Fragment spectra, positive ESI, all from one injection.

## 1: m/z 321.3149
big peaks, above 50% of base peak: m/z 321.315 [C22H41O+ (precursor)]
mid-size peaks, 10-50%: m/z 69.070 [C5H9+]	83.085 [C6H11+]	95.085 [C7H11+]	81.070 [C6H9+]	97.101 [C7H13+]	55.054 [C4H7+]
small peaks, below 10%: m/z 303.305 [C22H39+ (loss of H2O)]	109.101 [C8H13+]	67.054 [C5H7+]
Interpretation: The ion is C22H41O+. Class: Fatty Acyls. (p = 1.00). Collision energy 30.

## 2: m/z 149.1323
big peaks, above 50% of base peak: m/z 149.133 [C11H17+ (precursor)]
mid-size peaks, 10-50%: m/z 93.070 [C7H9+ (loss of C4H8)]	67.029	107.085 [C8H11+ (loss of C3H6)]	121.028	121.101 [C9H13+ (loss of C2H4)]	81.070 [C6H9+ (loss of C5H8)]	79.054 [C6H7+ (loss of C5H10)]	67.054 [C5H7+ (loss of C6H10)]	69.070 [C5H9+ (loss of C6H8)]
Interpretation: The ion is C11H17+. (p = 1.00). Collision energy 30.

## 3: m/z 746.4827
big peaks, above 50% of base peak: m/z 617.331 [C34H49O10+]	599.321	163.112 [C11H15O+]	746.484 [C42H68NO10+ (precursor)]
mid-size peaks, 10-50%: m/z 229.130	107.049 [C7H7O+]	561.269 [C30H41O10+]	267.122 [C14H19O5+]	219.174 [C15H23O+]	395.206 [C21H31O7+]
Interpretation: The ion is C42H68NO10+. Class: Benzene and substituted derivatives. (p = 0.96). Collision energy 30.

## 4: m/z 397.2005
big peaks, above 50% of base peak: m/z 119.085 [C9H11+]
small peaks, below 10%: m/z 397.201 [C24H29O5+ (precursor)]
Interpretation: The ion is C24H29O5+. (p = 0.96). Collision energy 30.

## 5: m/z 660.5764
big peaks, above 50% of base peak: m/z 625.539
mid-size peaks, 10-50%: m/z 387.310 [C22H43O5+]	313.274 [C19H37O3+]	551.504	95.085 [C7H11+]	229.130	229.126
small peaks, below 10%: m/z 71.086 [C5H11+]	85.101 [C6H13+]	75.044
Interpretation: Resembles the [M+NH4]+ spectrum of DG 34:0 (m/z 614.5718); the precursor differs by +CH2O2. Ion C38H78NO7+, neutral C38H74O7. The formula is firmer than the structure. Collision energy 30.

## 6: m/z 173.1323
big peaks, above 50% of base peak: m/z 173.133 [C13H17+ (precursor)]
mid-size peaks, 10-50%: m/z 131.086 [C10H11+ (loss of C3H6)]
small peaks, below 10%: m/z 145.101 [C11H13+ (loss of C2H4)]	91.054 [C7H7+ (loss of C6H10)]	105.070 [C8H9+ (loss of C5H8)]
Interpretation: The ion is C13H17+. (p = 1.00). Collision energy 30.

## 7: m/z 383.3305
big peaks, above 50% of base peak: m/z 383.331 [C27H43O+ (precursor)]
small peaks, below 10%: m/z 81.070 [C6H9+]	247.242 [C18H31+]	95.085 [C7H11+]	161.096 [C11H13O+]	135.117 [C10H15+]	175.112 [C12H15O+]	109.101 [C8H13+]	97.065 [C6H9O+]	163.148 [C12H19+]
Interpretation: The ion is C27H43O+. Class: Steroids and steroid derivatives. (p = 1.00). Collision energy 30.

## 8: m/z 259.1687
big peaks, above 50% of base peak: m/z 259.169 [C17H23O2+ (precursor)]
mid-size peaks, 10-50%: m/z 203.107 [C13H15O2+ (loss of C4H8)]	57.070 [C4H9+]	188.083 [C12H12O2+•]
small peaks, below 10%: m/z 229.135	229.130	229.123	175.112 [C12H15O+ (loss of C5H8O)]	229.140	229.119
Interpretation: The ion is C17H23O2+. (p = 0.99). Collision energy 30.

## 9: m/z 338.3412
big peaks, above 50% of base peak: m/z 338.342 [C22H44NO+ (precursor)]
mid-size peaks, 10-50%: m/z 83.085 [C6H11+]	69.070 [C5H9+]
small peaks, below 10%: m/z 57.070 [C4H9+]	321.315 [C22H41O+ (loss of NH3)]	97.101 [C7H13+]	229.130	55.054 [C4H7+]	95.085 [C7H11+]	81.070 [C6H9+]
Interpretation: The ion is C22H44NO+. Class: Fatty Acyls. (p = 1.00). Collision energy 30.

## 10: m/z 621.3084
big peaks, above 50% of base peak: m/z 621.310 [C33H51O7P2+ (precursor)]
mid-size peaks, 10-50%: m/z 223.052 [C11H12O3P+]	509.185 [C25H35O7P2+]	565.248 [C29H43O7P2+ (loss of C4H8)]	453.122 [C21H27O7P2+]	279.115 [C15H20O3P+]
small peaks, below 10%: m/z 229.130	271.205 [C19H27O+]	335.177 [C19H28O3P+]	147.117 [C11H15+]
Interpretation: C33H51O7P2+; most likely C33H50O7P2 as [M+H]+. No structure assigned. Class: Benzene and substituted derivatives. (p = 0.92). Collision energy 30.
Chance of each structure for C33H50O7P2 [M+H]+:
CC(C)(C)c1ccc(OP2OCC3(CO2)COP(=O)(Oc2ccc(C(C)(C)C)cc2C(C)(C)C)OC3)c(C(C)(C)C)c1: 0.30
CC(C)(C)c1ccc(OP2(=O)OCC3(CO2)COP(=O)(c2ccc(C(C)(C)C)cc2C(C)(C)C)OC3)c(C(C)(C)C)c1 (in silico): 0.04
other: 0.66

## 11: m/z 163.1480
big peaks, above 50% of base peak: m/z 163.148 [C12H19+ (precursor)]
mid-size peaks, 10-50%: m/z 81.070 [C6H9+ (loss of C6H10)]	121.101 [C9H13+ (loss of C3H6)]	107.085 [C8H11+ (loss of C4H8)]	95.085 [C7H11+ (loss of C5H8)]	93.070 [C7H9+ (loss of C5H10)]	79.054 [C6H7+ (loss of C6H12)]
small peaks, below 10%: m/z 67.054 [C5H7+ (loss of C7H12)]	69.070 [C5H9+ (loss of C7H10)]	135.117 [C10H15+ (loss of C2H4)]
Interpretation: The ion is C12H19+. (p = 0.99). Collision energy 30.

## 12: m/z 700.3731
big peaks, above 50% of base peak: m/z 229.123	683.343 [C42H46F3N2O3+ (loss of NH3)]	229.139
mid-size peaks, 10-50%: m/z 683.600	89.060	369.183 [C24H24F3+]	413.309
Interpretation: Precursor ion composition C42H49F3N3O3+; no structure assigned. Collision energy 30.
